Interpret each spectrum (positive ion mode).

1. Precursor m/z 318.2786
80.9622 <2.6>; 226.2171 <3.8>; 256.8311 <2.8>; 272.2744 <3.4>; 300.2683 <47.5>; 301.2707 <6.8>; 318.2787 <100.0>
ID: Ion formula C21H36NO+; adduct and structure open. Class: Organonitrogen compounds. Confidence 1.00. Elutes at 478 s.

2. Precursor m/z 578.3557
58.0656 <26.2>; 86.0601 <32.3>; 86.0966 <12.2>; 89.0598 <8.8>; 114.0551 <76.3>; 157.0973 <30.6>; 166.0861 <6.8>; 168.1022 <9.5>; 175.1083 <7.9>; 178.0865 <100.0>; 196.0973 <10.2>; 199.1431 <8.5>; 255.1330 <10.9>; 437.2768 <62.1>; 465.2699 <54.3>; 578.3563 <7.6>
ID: [M+H]+, C29H47N5O7, C=CCC1OC(=O)CCNC(=O)C(C)N(C)C(=O)C(C(C)C)N(C)C(=O)C(C(C)CC)NC(=O)C2CCCN2C1=O, destruxin A [level 2] No standard was run, so an isomer is possible. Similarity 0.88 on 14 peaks. Elutes at 437 s.

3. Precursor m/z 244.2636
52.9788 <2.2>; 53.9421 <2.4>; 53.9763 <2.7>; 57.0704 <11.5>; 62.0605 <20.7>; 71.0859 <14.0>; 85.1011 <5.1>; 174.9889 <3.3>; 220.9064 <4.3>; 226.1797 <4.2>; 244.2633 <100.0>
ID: Ion C15H34NO+, likely [M+H]+ of C15H33NO; structure open. Confidence 0.96. Elutes at 467 s.
Structure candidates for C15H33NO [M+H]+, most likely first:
  2-(tridecan-2-ylamino)ethanol, CCCCCCCCCCCC(C)NCCO: 15%
  none of these: 85%

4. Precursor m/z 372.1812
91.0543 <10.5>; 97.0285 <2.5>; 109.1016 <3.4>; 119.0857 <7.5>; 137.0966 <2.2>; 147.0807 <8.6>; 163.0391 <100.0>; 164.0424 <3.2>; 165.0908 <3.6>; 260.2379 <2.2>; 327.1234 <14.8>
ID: Ion formula C21H26NO5+; adduct and structure open. Confidence 0.98. Elutes at 499 s.

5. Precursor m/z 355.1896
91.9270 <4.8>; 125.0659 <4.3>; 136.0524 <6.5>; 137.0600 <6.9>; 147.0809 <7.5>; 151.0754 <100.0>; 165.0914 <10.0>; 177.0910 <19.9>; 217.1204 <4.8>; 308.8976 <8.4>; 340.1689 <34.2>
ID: Ion formula C22H27O4+; adduct and structure open. Confidence 0.99. Elutes at 623 s.

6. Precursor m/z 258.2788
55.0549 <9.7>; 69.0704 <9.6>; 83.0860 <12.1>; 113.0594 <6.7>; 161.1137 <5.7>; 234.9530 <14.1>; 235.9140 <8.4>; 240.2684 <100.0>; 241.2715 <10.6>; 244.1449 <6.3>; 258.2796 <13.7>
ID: Ion C16H36NO+, likely [M+H]+ of C16H35NO; structure open. Confidence 0.95. Elutes at 436 s.
Structure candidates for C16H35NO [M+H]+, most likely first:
  1-aminohexadecan-2-ol, CCCCCCCCCCCCCCC(O)CN: 22%
  CCCCCCCCCCCCC(O)CCCN (in silico): 3%
  none of these: 75%

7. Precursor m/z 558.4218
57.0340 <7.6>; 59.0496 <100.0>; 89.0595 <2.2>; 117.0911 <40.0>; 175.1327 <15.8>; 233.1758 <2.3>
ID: PPG (9), CC(O)COC(C)COC(C)COC(C)COC(C)COC(C)COC(C)COC(C)COC(C)CO; C27H56O10, [M+NH4]+. No standard was run. Confidence 0.97. Elutes at 441 s.
Structure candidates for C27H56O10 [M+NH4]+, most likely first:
  PPG (9), CC(O)COC(C)COC(C)COC(C)COC(C)COC(C)COC(C)COC(C)COC(C)CO: 97%
  none of these: 3%

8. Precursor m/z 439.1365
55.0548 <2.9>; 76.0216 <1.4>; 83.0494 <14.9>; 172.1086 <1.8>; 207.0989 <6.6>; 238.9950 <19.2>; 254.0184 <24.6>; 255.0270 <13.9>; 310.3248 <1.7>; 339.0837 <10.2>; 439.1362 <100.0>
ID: Ion C22H24NaO8+, likely [M+Na]+ of C22H24O8; structure open. Confidence 0.99. Elutes at 541 s.
Structure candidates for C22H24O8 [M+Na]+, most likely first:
  CC=C(C)C(=O)OC(COc1c2occc2c(OC)c2ccc(=O)oc12)C(C)(C)O: 27%
  7H-Furo[3,2-g][1]benzopyran, 2-butenoic acid deriv., CC=C(C)C(=O)OC(COc1c2ccoc2c(OC)c2oc(=O)ccc12)C(C)(C)O: 25%
  none of these: 48%

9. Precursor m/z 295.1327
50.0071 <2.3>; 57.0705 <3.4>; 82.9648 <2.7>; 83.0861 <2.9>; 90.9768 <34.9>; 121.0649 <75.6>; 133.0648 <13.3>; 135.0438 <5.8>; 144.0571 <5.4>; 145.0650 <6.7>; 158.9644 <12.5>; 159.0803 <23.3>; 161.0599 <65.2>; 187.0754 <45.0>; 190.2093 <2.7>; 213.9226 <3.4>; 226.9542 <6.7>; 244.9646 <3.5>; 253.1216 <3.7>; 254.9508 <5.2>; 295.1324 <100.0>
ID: Formula C19H18O3, ion [M+H]+. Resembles 1,5-bis(4-methoxyphenyl)penta-1,4-dien-3-one (COc1ccc(C=CC(=O)C=Cc2ccc(OC)cc2)cc1) but not peak for peak; possibly an isomer. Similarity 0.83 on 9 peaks. Elutes at 674 s.

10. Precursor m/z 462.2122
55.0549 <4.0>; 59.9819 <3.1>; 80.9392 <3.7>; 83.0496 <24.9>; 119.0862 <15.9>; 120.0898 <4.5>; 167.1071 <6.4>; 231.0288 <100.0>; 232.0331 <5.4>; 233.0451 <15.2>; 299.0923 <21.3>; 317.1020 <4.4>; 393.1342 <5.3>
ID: Ion C24H32NO8+, likely [M+NH4]+ of C24H28O8; structure open. Confidence 0.97. Elutes at 543 s.
Structure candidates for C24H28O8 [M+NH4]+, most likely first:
  CC=C(C)C(=O)OC(COc1c2occc2c(OC)c2ccc(=O)oc12)C(C)(C)OCC (in silico): 20%
  none of these: 80%

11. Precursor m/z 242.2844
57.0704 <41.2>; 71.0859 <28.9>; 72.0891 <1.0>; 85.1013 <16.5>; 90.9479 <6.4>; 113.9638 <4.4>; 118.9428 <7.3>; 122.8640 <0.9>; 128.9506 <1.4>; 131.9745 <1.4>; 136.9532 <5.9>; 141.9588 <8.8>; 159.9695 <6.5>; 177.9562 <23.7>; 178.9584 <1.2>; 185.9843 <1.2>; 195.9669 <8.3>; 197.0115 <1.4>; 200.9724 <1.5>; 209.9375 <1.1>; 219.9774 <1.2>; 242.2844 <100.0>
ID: Ion formula C16H36N+; adduct and structure open. Confidence 1.00. Elutes at 669 s.

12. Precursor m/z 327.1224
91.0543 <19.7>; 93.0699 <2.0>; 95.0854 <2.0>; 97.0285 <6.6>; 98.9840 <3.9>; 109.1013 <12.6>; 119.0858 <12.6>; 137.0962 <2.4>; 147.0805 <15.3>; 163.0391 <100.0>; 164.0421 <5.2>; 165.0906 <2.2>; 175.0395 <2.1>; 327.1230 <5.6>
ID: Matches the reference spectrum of 7-[(E)-3-methyl-4-(4-methyl-5-oxo-2H-furan-2-yl)but-2-enoxy]chromen-2-one. Formula C19H18O5, ion [M+H]+, structure CC(=CCOc1ccc2ccc(=O)oc2c1)CC1C=C(C)C(=O)O1. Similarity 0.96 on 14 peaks. Elutes at 497 s.

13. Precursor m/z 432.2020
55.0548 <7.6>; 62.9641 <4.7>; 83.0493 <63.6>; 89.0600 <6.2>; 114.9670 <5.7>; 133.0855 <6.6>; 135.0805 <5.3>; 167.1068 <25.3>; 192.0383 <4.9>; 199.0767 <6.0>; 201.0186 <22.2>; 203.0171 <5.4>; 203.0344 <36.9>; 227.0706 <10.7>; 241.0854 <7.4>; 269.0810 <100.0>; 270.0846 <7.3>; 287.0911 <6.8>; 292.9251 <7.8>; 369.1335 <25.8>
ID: Ion C23H30NO7+, likely [M+NH4]+ of C23H26O7; structure open. Class: Coumarins and derivatives. Confidence 0.99. Elutes at 502 s.
Structure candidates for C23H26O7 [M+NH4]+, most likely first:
  CC=C(C)C(=O)OC(COc1c2occc2cc2ccc(=O)oc12)C(C)(C)OCC (in silico): 17%
  none of these: 83%

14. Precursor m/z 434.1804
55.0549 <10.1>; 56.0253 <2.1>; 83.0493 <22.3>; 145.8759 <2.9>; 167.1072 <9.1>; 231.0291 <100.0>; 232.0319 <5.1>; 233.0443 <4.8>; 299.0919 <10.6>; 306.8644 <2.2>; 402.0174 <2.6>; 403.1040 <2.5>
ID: Putatively [3-hydroxy-1-(4-methoxy-7-oxofuro[3,2-g]chromen-9-yl)oxy-3-methylbutan-2-yl] (E)-2-methylbut-2-enoate (C22H24O8, [M+NH4]+): CC=C(C)C(=O)OC(COc1c2occc2c(OC)c2ccc(=O)oc12)C(C)(C)O. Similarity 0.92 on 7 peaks. Elutes at 541 s.

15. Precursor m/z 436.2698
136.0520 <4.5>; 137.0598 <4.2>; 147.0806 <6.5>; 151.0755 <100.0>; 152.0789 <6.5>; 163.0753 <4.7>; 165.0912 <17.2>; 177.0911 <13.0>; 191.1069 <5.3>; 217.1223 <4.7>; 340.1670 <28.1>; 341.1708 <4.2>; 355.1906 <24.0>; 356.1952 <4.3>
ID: Neutral formula C24H34O6 ([M+NH4]+); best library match 4-[(2R,3R)-3-[(3,4-dimethoxyphenyl)methyl]-4-methoxy-2-(methoxymethyl)butyl]-1,2-dimethoxybenzene, SMILES COCC(Cc1ccc(OC)c(OC)c1)C(COC)Cc1ccc(OC)c(OC)c1. Elutes at 630 s.

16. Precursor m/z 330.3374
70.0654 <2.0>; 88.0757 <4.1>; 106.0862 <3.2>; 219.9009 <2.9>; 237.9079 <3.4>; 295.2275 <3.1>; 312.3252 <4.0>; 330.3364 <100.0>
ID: Ion formula C20H44NO2+; adduct and structure open. Confidence 0.98. Elutes at 635 s.
Structure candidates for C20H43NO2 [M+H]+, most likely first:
  2-[hexadecyl(2-hydroxyethyl)amino]ethanol, CCCCCCCCCCCCCCCCN(CCO)CCO: 11%
  none of these: 89%

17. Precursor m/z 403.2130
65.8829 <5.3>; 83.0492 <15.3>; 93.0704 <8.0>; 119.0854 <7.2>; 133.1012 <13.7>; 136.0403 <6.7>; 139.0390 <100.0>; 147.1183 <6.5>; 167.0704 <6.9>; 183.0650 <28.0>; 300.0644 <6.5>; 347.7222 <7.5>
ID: Ion formula C23H31O6+; adduct and structure open. Confidence 1.00. Elutes at 597 s.
Structure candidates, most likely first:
  COc1cc(=O)oc(C2(C)OC2C(C)=CC(C)=CC2(C)OC(C)C3(C)OC23)c1C as [M+H]+: 21%
  COc1cc(=O)oc(C(C)=CC(C)(O)C(O)C(C)=CC2(C)OC(C)C3(C)OC23)c1C as [M+H-H2O]+: 8%
  Citreoviridin, COc1cc(=O)oc(C=CC=CC=CC(C)=CC2(C)OC(C)C(C)(O)C2O)c1C as [M+H]+: 8%
  Citreoviridin 1b, COc1cc(C=CC=CC=CC(C)=CC2(C)OC(C)C(C)(O)C2O)oc(=O)c1C as [M+H]+: 4%
  none of these: 59%

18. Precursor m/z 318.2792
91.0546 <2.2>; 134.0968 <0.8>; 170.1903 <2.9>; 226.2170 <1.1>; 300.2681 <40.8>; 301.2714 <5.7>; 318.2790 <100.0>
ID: Ion formula C21H36NO+; adduct and structure open. Class: Organonitrogen compounds. Confidence 1.00. Elutes at 498 s.

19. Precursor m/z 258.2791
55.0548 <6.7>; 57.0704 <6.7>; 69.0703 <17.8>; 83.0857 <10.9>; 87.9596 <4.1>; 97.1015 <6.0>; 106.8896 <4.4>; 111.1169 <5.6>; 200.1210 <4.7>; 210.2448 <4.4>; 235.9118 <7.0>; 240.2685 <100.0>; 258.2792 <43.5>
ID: Ion C16H36NO+, likely [M+H]+ of C16H35NO; structure open. Confidence 0.96. Elutes at 401 s.
Structure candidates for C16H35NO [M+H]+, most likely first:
  1-aminohexadecan-2-ol, CCCCCCCCCCCCCCC(O)CN: 22%
  CCCCCCCCCCCCC(O)CCCN (in silico): 3%
  none of these: 75%

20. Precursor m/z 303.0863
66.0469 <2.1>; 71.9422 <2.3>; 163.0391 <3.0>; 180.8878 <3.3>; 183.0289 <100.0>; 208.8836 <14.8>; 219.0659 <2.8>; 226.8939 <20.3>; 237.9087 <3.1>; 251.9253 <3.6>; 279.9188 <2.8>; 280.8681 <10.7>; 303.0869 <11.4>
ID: Ion C16H15O6+, likely [M+H]+ of C16H14O6; structure open. Confidence 0.97. Elutes at 389 s.

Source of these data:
Mass spectrometer: Q-Exactive plus
Run type: standard
Method: MS1 resolution 17K, TOP4
Dose: concentration level 4
Material: NIH standard mixture
Data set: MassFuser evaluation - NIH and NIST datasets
